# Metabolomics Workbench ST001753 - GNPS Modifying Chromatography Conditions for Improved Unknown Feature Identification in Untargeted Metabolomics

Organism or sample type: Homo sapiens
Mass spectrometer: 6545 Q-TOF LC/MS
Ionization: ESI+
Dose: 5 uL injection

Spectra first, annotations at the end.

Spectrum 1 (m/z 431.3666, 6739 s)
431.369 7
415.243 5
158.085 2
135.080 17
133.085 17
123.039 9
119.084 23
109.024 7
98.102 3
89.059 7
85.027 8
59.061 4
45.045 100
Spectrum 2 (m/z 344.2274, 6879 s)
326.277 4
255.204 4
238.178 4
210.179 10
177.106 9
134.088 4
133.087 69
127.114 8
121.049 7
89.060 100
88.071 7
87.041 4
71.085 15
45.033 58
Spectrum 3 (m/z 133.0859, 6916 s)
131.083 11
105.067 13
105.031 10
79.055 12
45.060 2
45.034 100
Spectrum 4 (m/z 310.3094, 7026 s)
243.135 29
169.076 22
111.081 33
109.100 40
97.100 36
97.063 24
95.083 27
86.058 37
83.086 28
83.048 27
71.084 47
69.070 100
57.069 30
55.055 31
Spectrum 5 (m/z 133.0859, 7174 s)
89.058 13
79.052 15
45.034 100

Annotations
1 (431.3666): Not annotated.
2 (344.2274): Ion formula C14H34NO8+; adduct and structure open. Likely class: Organooxygen compounds.
Peaks:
- 45.033 = C2H5O+
- 71.085 = C5H11+
- 89.060 = C4H9O2+
- 121.049 = C4H9O4+
3 (133.0859): Ion formula C6H13O3+; adduct and structure open.
Structure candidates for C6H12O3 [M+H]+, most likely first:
- 9-Crown-3, C1COCCOCCO1: 0.15
- Paraldehyde, CC1OC(C)OC(C)O1: 0.10
- none of these: 0.75
Peaks:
- 45.034 = C2H5O+ (C4H8O2 lost)
- 79.055 = C6H7+ (3 H2O lost)
4 (310.3094): Ion formula C20H40NO+; adduct and structure open.
Peaks:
- 55.055 = C4H7+
- 57.069 = C4H9+
- 69.070 = C5H9+
- 71.084 = C5H11+
- 83.048 = C5H7O+
- 83.086 = C6H11+
- 97.100 = C7H13+
- 109.100 = C8H13+
- 111.081 = C7H11O+
5 (133.0859): Ion formula C6H13O3+; adduct and structure open.
Structure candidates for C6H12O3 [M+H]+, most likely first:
- 9-Crown-3, C1COCCOCCO1: 0.15
- Paraldehyde, CC1OC(C)OC(C)O1: 0.10
- none of these: 0.75
Peaks:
- 45.034 = C2H5O+ (C4H8O2 lost)
